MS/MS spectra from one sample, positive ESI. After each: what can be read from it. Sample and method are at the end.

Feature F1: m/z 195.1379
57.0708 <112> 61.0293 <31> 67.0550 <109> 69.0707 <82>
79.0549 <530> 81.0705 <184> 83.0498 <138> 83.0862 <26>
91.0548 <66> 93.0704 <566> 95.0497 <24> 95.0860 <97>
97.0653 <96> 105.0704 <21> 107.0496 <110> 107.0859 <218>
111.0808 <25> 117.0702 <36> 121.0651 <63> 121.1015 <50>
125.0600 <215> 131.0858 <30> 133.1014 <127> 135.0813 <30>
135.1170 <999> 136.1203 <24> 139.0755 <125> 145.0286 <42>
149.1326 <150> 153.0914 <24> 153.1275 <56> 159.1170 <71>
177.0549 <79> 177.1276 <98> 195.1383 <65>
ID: Ion formula C12H19O2+; adduct and structure open. Retention time: 12.4 min.
Peak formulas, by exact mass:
  195.1383 precursor
  177.1276 C12H17O+
  159.1170 C12H15+
  153.1275 C10H17O+
  149.1326 C11H17+
  139.0755 C8H11O2+
  135.1170 C10H15+
  133.1014 C10H13+
  125.0600 C7H9O2+
  121.1015 C9H13+
  121.0651 C8H9O+
  107.0859 C8H11+
  107.0496 C7H7O+
  97.0653 C6H9O+
  95.0860 C7H11+
  93.0704 C7H9+
  91.0548 C7H7+
  83.0498 C5H7O+
  81.0705 C6H9+
  79.0549 C6H7+
  69.0707 C5H9+
  67.0550 C5H7+
  57.0708 C4H9+

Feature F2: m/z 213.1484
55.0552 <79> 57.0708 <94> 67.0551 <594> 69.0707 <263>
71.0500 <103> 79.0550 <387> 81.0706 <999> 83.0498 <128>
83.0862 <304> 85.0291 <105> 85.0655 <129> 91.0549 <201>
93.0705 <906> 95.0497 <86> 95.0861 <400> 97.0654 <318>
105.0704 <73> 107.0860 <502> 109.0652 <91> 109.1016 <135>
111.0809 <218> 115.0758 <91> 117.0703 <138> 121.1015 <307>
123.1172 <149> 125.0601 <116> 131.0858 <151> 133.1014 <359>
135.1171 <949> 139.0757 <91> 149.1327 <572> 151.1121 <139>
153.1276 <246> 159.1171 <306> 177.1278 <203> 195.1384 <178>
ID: Ion formula C12H21O3+; adduct and structure open. Retention time: 12.4 min.
Peak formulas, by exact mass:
  195.1384 C12H19O2+
  177.1278 C12H17O+
  159.1171 C12H15+
  153.1276 C10H17O+
  151.1121 C10H15O+
  149.1327 C11H17+
  139.0757 C8H11O2+
  135.1171 C10H15+
  133.1014 C10H13+
  131.0858 C10H11+
  125.0601 C7H9O2+
  123.1172 C9H15+
  121.1015 C9H13+
  117.0703 C9H9+
  115.0758 C6H11O2+
  111.0809 C7H11O+
  109.1016 C8H13+
  109.0652 C7H9O+
  107.0860 C8H11+
  105.0704 C8H9+
  97.0654 C6H9O+
  95.0861 C7H11+
  95.0497 C6H7O+
  93.0705 C7H9+
  91.0549 C7H7+
  85.0655 C5H9O+
  85.0291 C4H5O2+
  83.0862 C6H11+
  83.0498 C5H7O+
  81.0706 C6H9+
  79.0550 C6H7+
  71.0500 C4H7O+
  69.0707 C5H9+
  67.0551 C5H7+
  57.0708 C4H9+
  55.0552 C4H7+

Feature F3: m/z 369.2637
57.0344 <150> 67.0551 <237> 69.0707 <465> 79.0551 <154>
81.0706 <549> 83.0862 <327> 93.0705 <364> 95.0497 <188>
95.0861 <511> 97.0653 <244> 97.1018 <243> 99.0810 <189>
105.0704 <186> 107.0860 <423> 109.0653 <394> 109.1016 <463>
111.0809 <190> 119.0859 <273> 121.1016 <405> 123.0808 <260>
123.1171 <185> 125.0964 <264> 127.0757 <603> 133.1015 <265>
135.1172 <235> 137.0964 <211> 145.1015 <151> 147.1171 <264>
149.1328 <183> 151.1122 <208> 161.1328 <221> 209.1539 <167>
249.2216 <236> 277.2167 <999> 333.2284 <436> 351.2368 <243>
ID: Ion formula C21H37O5+; adduct and structure open. Retention time: 12.4 min.
Peak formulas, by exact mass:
  277.2167 C18H29O2+
  249.2216 C17H29O+
  209.1539 C13H21O2+
  161.1328 C12H17+
  151.1122 C10H15O+
  149.1328 C11H17+
  147.1171 C11H15+
  145.1015 C11H13+
  137.0964 C9H13O+
  135.1172 C10H15+
  133.1015 C10H13+
  127.0757 C7H11O2+
  125.0964 C8H13O+
  123.1171 C9H15+
  123.0808 C8H11O+
  121.1016 C9H13+
  119.0859 C9H11+
  111.0809 C7H11O+
  109.1016 C8H13+
  109.0653 C7H9O+
  107.0860 C8H11+
  105.0704 C8H9+
  99.0810 C6H11O+
  97.1018 C7H13+
  97.0653 C6H9O+
  95.0861 C7H11+
  95.0497 C6H7O+
  93.0705 C7H9+
  83.0862 C6H11+
  81.0706 C6H9+
  79.0551 C6H7+
  69.0707 C5H9+
  67.0551 C5H7+
  57.0344 C3H5O+

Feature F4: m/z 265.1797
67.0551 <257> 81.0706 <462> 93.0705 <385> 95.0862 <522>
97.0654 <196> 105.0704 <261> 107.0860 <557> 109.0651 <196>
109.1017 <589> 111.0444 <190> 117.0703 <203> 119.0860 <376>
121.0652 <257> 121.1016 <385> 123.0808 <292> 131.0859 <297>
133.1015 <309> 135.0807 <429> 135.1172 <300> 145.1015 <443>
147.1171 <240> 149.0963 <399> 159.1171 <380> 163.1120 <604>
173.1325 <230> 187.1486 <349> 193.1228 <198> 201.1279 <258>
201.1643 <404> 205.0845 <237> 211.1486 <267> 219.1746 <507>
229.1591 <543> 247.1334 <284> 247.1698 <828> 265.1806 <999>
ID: Ion formula C16H25O3+; adduct and structure open. Retention time: 12.4 min.
Peak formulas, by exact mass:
  265.1806 precursor
  247.1698 C16H23O2+
  229.1591 C16H21O+
  219.1746 C15H23O+
  211.1486 C16H19+
  201.1643 C15H21+
  201.1279 C14H17O+
  193.1228 C12H17O2+
  187.1486 C14H19+
  173.1325 C13H17+
  163.1120 C11H15O+
  159.1171 C12H15+
  149.0963 C10H13O+
  147.1171 C11H15+
  145.1015 C11H13+
  135.1172 C10H15+
  135.0807 C9H11O+
  133.1015 C10H13+
  131.0859 C10H11+
  123.0808 C8H11O+
  121.1016 C9H13+
  121.0652 C8H9O+
  119.0860 C9H11+
  117.0703 C9H9+
  111.0444 C6H7O2+
  109.1017 C8H13+
  109.0651 C7H9O+
  107.0860 C8H11+
  105.0704 C8H9+
  97.0654 C6H9O+
  95.0862 C7H11+
  93.0705 C7H9+
  81.0706 C6H9+
  67.0551 C5H7+

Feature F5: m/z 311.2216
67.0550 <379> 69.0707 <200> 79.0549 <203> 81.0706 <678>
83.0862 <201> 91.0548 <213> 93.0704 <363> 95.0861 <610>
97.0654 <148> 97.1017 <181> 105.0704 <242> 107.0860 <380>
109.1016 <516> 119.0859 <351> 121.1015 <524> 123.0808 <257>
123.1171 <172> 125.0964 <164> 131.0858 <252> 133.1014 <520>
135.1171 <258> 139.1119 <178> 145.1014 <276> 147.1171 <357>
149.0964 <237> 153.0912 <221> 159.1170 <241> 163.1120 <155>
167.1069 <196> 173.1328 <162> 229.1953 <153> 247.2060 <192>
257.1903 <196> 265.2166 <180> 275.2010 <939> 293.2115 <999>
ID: Ion formula C18H31O4+; adduct and structure open. Likely class: Fatty Acyls. Retention time: 12.5 min.
Peak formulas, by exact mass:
  293.2115 C18H29O3+
  275.2010 C18H27O2+
  265.2166 C17H29O2+
  257.1903 C18H25O+
  247.2060 C17H27O+
  229.1953 C17H25+
  167.1069 C10H15O2+
  163.1120 C11H15O+
  159.1170 C12H15+
  153.0912 C9H13O2+
  149.0964 C10H13O+
  147.1171 C11H15+
  145.1014 C11H13+
  139.1119 C9H15O+
  135.1171 C10H15+
  133.1014 C10H13+
  131.0858 C10H11+
  125.0964 C8H13O+
  123.1171 C9H15+
  123.0808 C8H11O+
  121.1015 C9H13+
  119.0859 C9H11+
  109.1016 C8H13+
  107.0860 C8H11+
  105.0704 C8H9+
  97.1017 C7H13+
  97.0654 C6H9O+
  95.0861 C7H11+
  93.0704 C7H9+
  91.0548 C7H7+
  83.0862 C6H11+
  81.0706 C6H9+
  79.0549 C6H7+
  69.0707 C5H9+
  67.0550 C5H7+

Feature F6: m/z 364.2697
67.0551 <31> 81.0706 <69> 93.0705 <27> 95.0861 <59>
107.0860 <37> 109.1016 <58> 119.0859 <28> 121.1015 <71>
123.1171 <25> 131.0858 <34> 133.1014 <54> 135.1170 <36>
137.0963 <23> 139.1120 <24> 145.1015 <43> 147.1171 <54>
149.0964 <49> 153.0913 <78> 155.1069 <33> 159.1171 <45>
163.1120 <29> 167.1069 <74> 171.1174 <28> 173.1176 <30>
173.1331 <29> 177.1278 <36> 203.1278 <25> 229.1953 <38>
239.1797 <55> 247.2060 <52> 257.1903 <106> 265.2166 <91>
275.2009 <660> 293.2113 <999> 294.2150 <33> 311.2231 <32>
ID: Likely formula C18H34O6 ([M+NH4]+, ion C18H38NO6+). Likely class: Fatty Acyls. Retention time: 12.5 min.
Peak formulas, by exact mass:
  293.2113 C18H29O3+
  275.2009 C18H27O2+
  265.2166 C17H29O2+
  247.2060 C17H27O+
  167.1069 C10H15O2+
  159.1171 C12H15+
  153.0913 C9H13O2+
  149.0964 C10H13O+
  147.1171 C11H15+
  145.1015 C11H13+
  133.1014 C10H13+
  121.1015 C9H13+
  109.1016 C8H13+
  95.0861 C7H11+
  81.0706 C6H9+
Possible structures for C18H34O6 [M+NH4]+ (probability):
  Phloionic acid, O=C(O)CCCCCCCC(O)C(O)CCCCCCCC(=O)O, p=30%
  not listed, p=70%

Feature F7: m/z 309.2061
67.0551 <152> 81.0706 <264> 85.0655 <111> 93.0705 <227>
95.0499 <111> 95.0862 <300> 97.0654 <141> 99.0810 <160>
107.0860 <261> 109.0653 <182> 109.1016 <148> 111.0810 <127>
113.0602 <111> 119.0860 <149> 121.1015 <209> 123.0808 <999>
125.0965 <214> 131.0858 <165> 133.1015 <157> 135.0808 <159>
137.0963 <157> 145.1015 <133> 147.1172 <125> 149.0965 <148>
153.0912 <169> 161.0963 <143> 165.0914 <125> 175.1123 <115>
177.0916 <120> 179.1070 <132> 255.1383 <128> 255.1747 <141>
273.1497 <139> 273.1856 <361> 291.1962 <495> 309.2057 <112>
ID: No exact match. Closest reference: FA 18:2;O3 ([M+H-2H2O]+ 293.2111), shifted by +15.9949 (+O). 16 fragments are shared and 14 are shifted. Ion formula C18H29O4+. The scaffold is a hypothesis. Retention time: 12.5 min.
Peak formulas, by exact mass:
  309.2057 precursor
  291.1962 C18H27O3+
  273.1856 C18H25O2+
  255.1747 C18H23O+
  179.1070 C11H15O2+
  175.1123 C12H15O+
  165.0914 C10H13O2+
  161.0963 C11H13O+
  153.0912 C9H13O2+
  149.0965 C10H13O+
  147.1172 C11H15+
  145.1015 C11H13+
  137.0963 C9H13O+
  135.0808 C9H11O+
  133.1015 C10H13+
  131.0858 C10H11+
  125.0965 C8H13O+
  123.0808 C8H11O+
  121.1015 C9H13+
  119.0860 C9H11+
  113.0602 C6H9O2+
  111.0810 C7H11O+
  109.1016 C8H13+
  109.0653 C7H9O+
  107.0860 C8H11+
  99.0810 C6H11O+
  97.0654 C6H9O+
  95.0862 C7H11+
  95.0499 C6H7O+
  93.0705 C7H9+
  85.0655 C5H9O+
  81.0706 C6H9+
  67.0551 C5H7+

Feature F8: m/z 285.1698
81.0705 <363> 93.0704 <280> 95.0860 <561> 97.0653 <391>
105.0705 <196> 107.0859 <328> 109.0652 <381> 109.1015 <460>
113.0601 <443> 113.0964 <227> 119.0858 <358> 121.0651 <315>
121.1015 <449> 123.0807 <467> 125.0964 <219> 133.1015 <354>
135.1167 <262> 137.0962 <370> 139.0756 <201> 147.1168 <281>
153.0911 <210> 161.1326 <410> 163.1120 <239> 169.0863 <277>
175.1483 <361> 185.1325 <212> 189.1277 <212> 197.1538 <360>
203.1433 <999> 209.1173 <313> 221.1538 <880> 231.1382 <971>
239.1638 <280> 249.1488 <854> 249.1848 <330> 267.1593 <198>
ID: Likely formula C15H24O5 ([M+H]+, ion C15H25O5+). Retention time: 12.5 min.
Peak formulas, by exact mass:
  267.1593 C15H23O4+
  249.1488 C15H21O3+
  239.1638 C14H23O3+
  231.1382 C15H19O2+
  221.1538 C14H21O2+
  209.1173 C12H17O3+
  203.1433 C14H19O+
  197.1538 C12H21O2+
  189.1277 C13H17O+
  185.1325 C14H17+
  175.1483 C13H19+
  169.0863 C9H13O3+
  163.1120 C11H15O+
  161.1326 C12H17+
  153.0911 C9H13O2+
  147.1168 C11H15+
  139.0756 C8H11O2+
  137.0962 C9H13O+
  135.1167 C10H15+
  133.1015 C10H13+
  125.0964 C8H13O+
  123.0807 C8H11O+
  121.1015 C9H13+
  121.0651 C8H9O+
  119.0858 C9H11+
  113.0964 C7H13O+
  113.0601 C6H9O2+
  109.1015 C8H13+
  109.0652 C7H9O+
  107.0859 C8H11+
  105.0705 C8H9+
  97.0653 C6H9O+
  95.0860 C7H11+
  93.0704 C7H9+
  81.0705 C6H9+
Possible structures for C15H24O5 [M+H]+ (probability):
  Dihydroartemisinin, CC1CCC2C(C)C(O)OC3OC4(C)CCC1C32OO4, p=28%
  CC1CCC2C(C)C(O)OC3OCC4(C)CC1C32OO4, p=14%
  CC(C=O)C1CCC(C)C2CCC3(C)OOC12C(O)O3, p=9%
  CC1CCC2C(C)(O)COC3OC4(C)CCC1C32OO4, p=4%
  CC1C2CCCC3CCC4(C)OOC32C(O4)OC1(C)O, p=4%
  not listed, p=41%

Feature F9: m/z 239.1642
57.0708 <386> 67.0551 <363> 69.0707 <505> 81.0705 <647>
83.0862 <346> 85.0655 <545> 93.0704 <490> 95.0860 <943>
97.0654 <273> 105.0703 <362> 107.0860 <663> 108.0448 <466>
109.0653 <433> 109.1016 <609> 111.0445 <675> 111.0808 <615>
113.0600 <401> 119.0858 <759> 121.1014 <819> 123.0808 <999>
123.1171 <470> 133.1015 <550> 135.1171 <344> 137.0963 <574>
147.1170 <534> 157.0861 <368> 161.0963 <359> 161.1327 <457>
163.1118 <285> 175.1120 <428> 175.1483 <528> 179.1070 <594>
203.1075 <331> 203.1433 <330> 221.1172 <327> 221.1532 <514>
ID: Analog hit: Walleminone | C=C1CC(O)C(O)C(C)C(=O)CC2C1CC2(C)C | [M+H]+ | delta -14.0157 | -CH2. (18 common, 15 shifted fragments) So [M+H]+ of C14H22O3. The scaffold is a hypothesis. Co-elutes with F8, which gives this ion as a fragment: possibly formed in the source. Retention time: 12.5 min.
Peak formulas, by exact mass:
  221.1532 C14H21O2+
  203.1433 C14H19O+
  179.1070 C11H15O2+
  175.1483 C13H19+
  175.1120 C12H15O+
  163.1118 C11H15O+
  161.1327 C12H17+
  161.0963 C11H13O+
  147.1170 C11H15+
  137.0963 C9H13O+
  135.1171 C10H15+
  133.1015 C10H13+
  123.1171 C9H15+
  123.0808 C8H11O+
  121.1014 C9H13+
  119.0858 C9H11+
  111.0808 C7H11O+
  111.0445 C6H7O2+
  109.1016 C8H13+
  109.0653 C7H9O+
  107.0860 C8H11+
  105.0703 C8H9+
  97.0654 C6H9O+
  95.0860 C7H11+
  93.0704 C7H9+
  85.0655 C5H9O+
  83.0862 C6H11+
  81.0705 C6H9+
  69.0707 C5H9+
  67.0551 C5H7+

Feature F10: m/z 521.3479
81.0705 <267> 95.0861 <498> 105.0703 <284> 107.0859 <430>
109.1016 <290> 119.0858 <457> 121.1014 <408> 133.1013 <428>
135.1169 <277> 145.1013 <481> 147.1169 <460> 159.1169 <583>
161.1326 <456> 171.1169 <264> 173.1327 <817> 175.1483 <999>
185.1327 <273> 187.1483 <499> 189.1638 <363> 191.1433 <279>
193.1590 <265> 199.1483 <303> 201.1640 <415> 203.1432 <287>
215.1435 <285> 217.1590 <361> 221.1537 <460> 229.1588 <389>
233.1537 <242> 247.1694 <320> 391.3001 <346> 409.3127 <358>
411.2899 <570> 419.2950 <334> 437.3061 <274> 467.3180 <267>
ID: Ion formula C30H49O7+; adduct and structure open. Retention time: 12.5 min.
Peak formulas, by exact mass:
  467.3180 C30H43O4+
  437.3061 C29H41O3+
  419.2950 C29H39O2+
  411.2899 C27H39O3+
  409.3127 C28H41O2+
  391.3001 C28H39O+
  247.1694 C16H23O2+
  233.1537 C15H21O2+
  229.1588 C16H21O+
  221.1537 C14H21O2+
  217.1590 C15H21O+
  215.1435 C15H19O+
  203.1432 C14H19O+
  201.1640 C15H21+
  199.1483 C15H19+
  193.1590 C13H21O+
  191.1433 C13H19O+
  189.1638 C14H21+
  187.1483 C14H19+
  185.1327 C14H17+
  175.1483 C13H19+
  173.1327 C13H17+
  171.1169 C13H15+
  161.1326 C12H17+
  159.1169 C12H15+
  147.1169 C11H15+
  145.1013 C11H13+
  135.1169 C10H15+
  133.1013 C10H13+
  121.1014 C9H13+
  119.0858 C9H11+
  109.1016 C8H13+
  107.0859 C8H11+
  105.0703 C8H9+
  95.0861 C7H11+
  81.0705 C6H9+

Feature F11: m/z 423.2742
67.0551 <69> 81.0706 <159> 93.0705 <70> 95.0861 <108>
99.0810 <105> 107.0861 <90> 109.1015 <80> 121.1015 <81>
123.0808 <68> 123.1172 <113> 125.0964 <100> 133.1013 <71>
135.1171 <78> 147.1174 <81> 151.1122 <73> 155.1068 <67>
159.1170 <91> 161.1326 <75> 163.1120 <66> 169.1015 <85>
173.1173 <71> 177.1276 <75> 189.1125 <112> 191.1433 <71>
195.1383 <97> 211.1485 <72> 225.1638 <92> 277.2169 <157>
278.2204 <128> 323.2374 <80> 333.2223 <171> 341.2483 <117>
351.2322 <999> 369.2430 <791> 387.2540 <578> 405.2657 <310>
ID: Likely formula C24H38O6 ([M+H]+, ion C24H39O6+). Retention time: 12.5 min.
Peak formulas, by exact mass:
  405.2657 C24H37O5+
  387.2540 C24H35O4+
  369.2430 C24H33O3+
  351.2322 C24H31O2+
  341.2483 C23H33O2+
  333.2223 C24H29O+
  323.2374 C23H31O+
  277.2169 C18H29O2+
  225.1638 C17H21+
  211.1485 C16H19+
  195.1383 C12H19O2+
  191.1433 C13H19O+
  189.1125 C9H17O4+
  177.1276 C12H17O+
  173.1173 C9H17O3+
  169.1015 C13H13+
  163.1120 C11H15O+
  161.1326 C12H17+
  159.1170 C12H15+
  155.1068 C9H15O2+
  151.1122 C10H15O+
  147.1174 C11H15+
  135.1171 C10H15+
  133.1013 C10H13+
  125.0964 C8H13O+
  123.1172 C9H15+
  123.0808 C8H11O+
  121.1015 C9H13+
  109.1015 C8H13+
  107.0861 C8H11+
  99.0810 C6H11O+
  95.0861 C7H11+
  93.0705 C7H9+
  81.0706 C6H9+
  67.0551 C5H7+

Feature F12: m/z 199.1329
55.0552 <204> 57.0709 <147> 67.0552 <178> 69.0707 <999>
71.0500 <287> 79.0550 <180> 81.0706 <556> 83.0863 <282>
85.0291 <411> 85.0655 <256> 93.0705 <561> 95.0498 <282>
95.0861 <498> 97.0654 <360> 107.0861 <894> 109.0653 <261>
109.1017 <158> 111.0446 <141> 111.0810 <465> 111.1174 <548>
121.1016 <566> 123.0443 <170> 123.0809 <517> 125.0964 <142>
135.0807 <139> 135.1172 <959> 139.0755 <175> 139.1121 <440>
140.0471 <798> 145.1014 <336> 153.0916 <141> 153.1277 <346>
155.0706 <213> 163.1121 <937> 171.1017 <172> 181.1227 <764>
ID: Likely formula C11H18O3 ([M+H]+, ion C11H19O3+). Retention time: 12.5 min.
Peak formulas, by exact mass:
  181.1227 C11H17O2+
  171.1017 C9H15O3+
  163.1121 C11H15O+
  155.0706 C8H11O3+
  153.1277 C10H17O+
  153.0916 C9H13O2+
  145.1014 C11H13+
  139.1121 C9H15O+
  139.0755 C8H11O2+
  135.1172 C10H15+
  135.0807 C9H11O+
  125.0964 C8H13O+
  123.0809 C8H11O+
  121.1016 C9H13+
  111.1174 C8H15+
  111.0810 C7H11O+
  111.0446 C6H7O2+
  109.1017 C8H13+
  109.0653 C7H9O+
  107.0861 C8H11+
  97.0654 C6H9O+
  95.0861 C7H11+
  95.0498 C6H7O+
  93.0705 C7H9+
  85.0655 C5H9O+
  85.0291 C4H5O2+
  83.0863 C6H11+
  81.0706 C6H9+
  79.0550 C6H7+
  71.0500 C4H7O+
  69.0707 C5H9+
  67.0552 C5H7+
  57.0709 C4H9+
  55.0552 C4H7+

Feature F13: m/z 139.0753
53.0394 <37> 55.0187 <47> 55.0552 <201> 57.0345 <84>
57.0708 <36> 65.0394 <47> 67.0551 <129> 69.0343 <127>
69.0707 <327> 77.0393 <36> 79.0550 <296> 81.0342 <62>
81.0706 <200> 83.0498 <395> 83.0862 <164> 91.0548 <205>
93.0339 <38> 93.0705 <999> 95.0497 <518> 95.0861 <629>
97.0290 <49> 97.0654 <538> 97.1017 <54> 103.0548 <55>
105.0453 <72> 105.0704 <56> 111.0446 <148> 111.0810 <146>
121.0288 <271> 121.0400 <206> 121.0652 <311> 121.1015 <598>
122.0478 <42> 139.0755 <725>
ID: Likely formula C8H10O2 ([M+H]+, ion C8H11O2+). Retention time: 12.5 min.
Peak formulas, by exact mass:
  139.0755 precursor
  121.0652 C8H9O+
  111.0810 C7H11O+
  111.0446 C6H7O2+
  103.0548 C8H7+
  97.0654 C6H9O+
  97.0290 C5H5O2+
  95.0861 C7H11+
  95.0497 C6H7O+
  93.0705 C7H9+
  91.0548 C7H7+
  83.0862 C6H11+
  83.0498 C5H7O+
  81.0706 C6H9+
  81.0342 C5H5O+
  79.0550 C6H7+
  69.0707 C5H9+
  69.0343 C4H5O+
  67.0551 C5H7+
  65.0394 C5H5+
  57.0345 C3H5O+
  55.0552 C4H7+
  55.0187 C3H3O+

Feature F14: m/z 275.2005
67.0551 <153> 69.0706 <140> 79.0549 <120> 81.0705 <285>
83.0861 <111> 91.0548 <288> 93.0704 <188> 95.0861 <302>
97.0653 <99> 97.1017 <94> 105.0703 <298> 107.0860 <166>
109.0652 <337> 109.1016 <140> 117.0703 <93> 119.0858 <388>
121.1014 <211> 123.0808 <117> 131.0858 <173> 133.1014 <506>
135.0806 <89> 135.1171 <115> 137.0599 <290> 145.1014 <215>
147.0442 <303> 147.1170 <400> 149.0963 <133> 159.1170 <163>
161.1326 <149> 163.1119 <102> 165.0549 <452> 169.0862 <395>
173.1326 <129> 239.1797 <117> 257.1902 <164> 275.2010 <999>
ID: Ion formula C18H27O2+; adduct and structure open. Possibly formed in the source. Retention time: 12.5 min.
Peak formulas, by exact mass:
  275.2010 precursor
  257.1902 C18H25O+
  239.1797 C18H23+
  173.1326 C13H17+
  163.1119 C11H15O+
  161.1326 C12H17+
  159.1170 C12H15+
  149.0963 C10H13O+
  147.1170 C11H15+
  147.0442 C9H7O2+
  145.1014 C11H13+
  137.0599 C8H9O2+
  135.1171 C10H15+
  135.0806 C9H11O+
  133.1014 C10H13+
  131.0858 C10H11+
  123.0808 C8H11O+
  121.1014 C9H13+
  119.0858 C9H11+
  117.0703 C9H9+
  109.1016 C8H13+
  109.0652 C7H9O+
  107.0860 C8H11+
  105.0703 C8H9+
  97.1017 C7H13+
  97.0653 C6H9O+
  95.0861 C7H11+
  93.0704 C7H9+
  91.0548 C7H7+
  83.0861 C6H11+
  81.0705 C6H9+
  79.0549 C6H7+
  69.0706 C5H9+
  67.0551 C5H7+

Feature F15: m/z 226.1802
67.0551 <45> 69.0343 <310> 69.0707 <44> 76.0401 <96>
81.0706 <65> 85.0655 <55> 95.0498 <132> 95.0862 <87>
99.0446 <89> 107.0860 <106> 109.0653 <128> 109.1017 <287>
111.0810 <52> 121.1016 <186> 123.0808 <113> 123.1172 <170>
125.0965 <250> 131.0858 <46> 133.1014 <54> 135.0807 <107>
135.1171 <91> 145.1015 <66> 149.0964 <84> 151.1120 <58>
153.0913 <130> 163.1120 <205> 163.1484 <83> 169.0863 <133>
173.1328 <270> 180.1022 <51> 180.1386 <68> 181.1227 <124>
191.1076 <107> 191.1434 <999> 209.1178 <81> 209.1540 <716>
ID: Ion formula C13H24NO2+; adduct and structure open. Retention time: 12.5 min.
Peak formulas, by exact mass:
  209.1540 C13H21O2+
  191.1434 C13H19O+
  181.1227 C11H17O2+
  180.1386 C11H18NO+
  173.1328 C13H17+
  163.1484 C12H19+
  163.1120 C11H15O+
  153.0913 C9H13O2+
  151.1120 C10H15O+
  149.0964 C10H13O+
  145.1015 C11H13+
  135.1171 C10H15+
  133.1014 C10H13+
  131.0858 C10H11+
  125.0965 C8H13O+
  123.1172 C9H15+
  123.0808 C8H11O+
  121.1016 C9H13+
  111.0810 C7H11O+
  109.1017 C8H13+
  109.0653 C7H9O+
  107.0860 C8H11+
  99.0446 C5H7O2+
  95.0862 C7H11+
  95.0498 C6H7O+
  85.0655 C5H9O+
  81.0706 C6H9+
  69.0707 C5H9+
  69.0343 C4H5O+
  67.0551 C5H7+

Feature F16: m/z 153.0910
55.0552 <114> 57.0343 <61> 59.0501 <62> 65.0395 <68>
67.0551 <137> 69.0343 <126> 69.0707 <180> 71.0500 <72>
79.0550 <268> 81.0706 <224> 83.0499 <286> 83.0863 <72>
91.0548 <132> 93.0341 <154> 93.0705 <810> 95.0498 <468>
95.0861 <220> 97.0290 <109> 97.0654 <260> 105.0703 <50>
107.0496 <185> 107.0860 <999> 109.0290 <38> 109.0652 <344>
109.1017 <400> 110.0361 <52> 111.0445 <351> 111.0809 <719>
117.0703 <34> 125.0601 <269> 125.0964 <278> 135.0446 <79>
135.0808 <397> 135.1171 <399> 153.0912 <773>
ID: Ion formula C9H13O2+; adduct and structure open. Retention time: 12.5 min.
Peak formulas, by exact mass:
  153.0912 precursor
  135.0808 C9H11O+
  125.0964 C8H13O+
  125.0601 C7H9O2+
  111.0809 C7H11O+
  111.0445 C6H7O2+
  109.1017 C8H13+
  109.0652 C7H9O+
  107.0860 C8H11+
  107.0496 C7H7O+
  105.0703 C8H9+
  97.0654 C6H9O+
  97.0290 C5H5O2+
  95.0861 C7H11+
  95.0498 C6H7O+
  93.0705 C7H9+
  93.0341 C6H5O+
  91.0548 C7H7+
  83.0863 C6H11+
  83.0499 C5H7O+
  81.0706 C6H9+
  79.0550 C6H7+
  71.0500 C4H7O+
  69.0707 C5H9+
  69.0343 C4H5O+
  67.0551 C5H7+
  65.0395 C5H5+
  59.0501 C3H7O+
  57.0343 C3H5O+
  55.0552 C4H7+

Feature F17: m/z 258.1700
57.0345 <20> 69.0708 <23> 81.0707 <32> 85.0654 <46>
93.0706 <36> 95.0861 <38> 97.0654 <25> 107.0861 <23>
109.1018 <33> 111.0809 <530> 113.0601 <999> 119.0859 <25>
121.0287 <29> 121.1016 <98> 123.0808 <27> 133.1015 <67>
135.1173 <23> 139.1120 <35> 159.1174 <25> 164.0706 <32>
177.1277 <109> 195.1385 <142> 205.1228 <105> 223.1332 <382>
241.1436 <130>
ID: Ion formula C13H24NO4+; adduct and structure open. Likely class: Lactones. Retention time: 12.5 min.
Peak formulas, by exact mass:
  241.1436 C13H21O4+
  223.1332 C13H19O3+
  205.1228 C13H17O2+
  195.1385 C12H19O2+
  177.1277 C12H17O+
  133.1015 C10H13+
  121.1016 C9H13+
  113.0601 C6H9O2+
  111.0809 C7H11O+
  85.0654 C5H9O+

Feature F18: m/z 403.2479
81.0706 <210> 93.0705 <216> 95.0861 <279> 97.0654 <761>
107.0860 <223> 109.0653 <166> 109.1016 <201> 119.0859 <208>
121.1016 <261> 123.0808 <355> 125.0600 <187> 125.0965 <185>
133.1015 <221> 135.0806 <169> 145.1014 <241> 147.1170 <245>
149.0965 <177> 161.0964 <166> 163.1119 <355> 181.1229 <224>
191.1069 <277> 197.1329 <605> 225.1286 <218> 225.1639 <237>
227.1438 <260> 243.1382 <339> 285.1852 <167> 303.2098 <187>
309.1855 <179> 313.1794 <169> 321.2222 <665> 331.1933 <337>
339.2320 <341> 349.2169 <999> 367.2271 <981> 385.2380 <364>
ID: Likely formula C24H34O5 ([M+H]+, ion C24H35O5+). Likely class: Steroids and steroid derivatives. Retention time: 12.5 min.
Peak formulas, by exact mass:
  385.2380 C24H33O4+
  367.2271 C24H31O3+
  349.2169 C24H29O2+
  339.2320 C23H31O2+
  331.1933 C20H27O4+
  321.2222 C23H29O+
  313.1794 C20H25O3+
  309.1855 C21H25O2+
  285.1852 C19H25O2+
  243.1382 C16H19O2+
  227.1438 C16H19O+
  225.1639 C17H21+
  225.1286 C16H17O+
  197.1329 C15H17+
  191.1069 C12H15O2+
  181.1229 C11H17O2+
  163.1119 C11H15O+
  161.0964 C11H13O+
  149.0965 C10H13O+
  147.1170 C11H15+
  145.1014 C11H13+
  135.0806 C9H11O+
  133.1015 C10H13+
  125.0965 C8H13O+
  125.0600 C7H9O2+
  123.0808 C8H11O+
  121.1016 C9H13+
  119.0859 C9H11+
  109.1016 C8H13+
  109.0653 C7H9O+
  107.0860 C8H11+
  97.0654 C6H9O+
  95.0861 C7H11+
  93.0705 C7H9+
  81.0706 C6H9+
Possible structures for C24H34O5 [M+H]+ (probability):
  7alpha-Hydroxy-3,12-dioxochol-4-en-24-oic Acid, CC(CCC(=O)O)C1CCC2C3C(O)CC4=CC(=O)CCC4(C)C3CC(=O)C12C, p=7%
  CC12C(=O)CC3C(C(=O)CC4(C)CC(=O)CCC34C)C1CCC2CCCC(=O)O, p=4%
  3,12,15-Trioxo-5beta-cholan-24-oic Acid, CC(CCC(=O)O)C1CC(=O)C2C3CCC4CC(=O)CCC4(C)C3CC(=O)C12C, p=3%
  CC(CCC(=O)O)C1CCC2C3CCC4=C(O)C(=O)CCC4(C)C3CC(=O)C12C, p=3%
  not listed, p=83%

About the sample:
Organism: Mus musculus
Acquired on: Q-Exactive
Study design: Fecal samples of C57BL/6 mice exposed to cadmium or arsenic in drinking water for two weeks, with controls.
Strain: C57BL/6
Material: feces
Time: 2 weeks exposure
Method: nanoLC Q-Exactive positive DDA
Medium: drinking water
Dataset: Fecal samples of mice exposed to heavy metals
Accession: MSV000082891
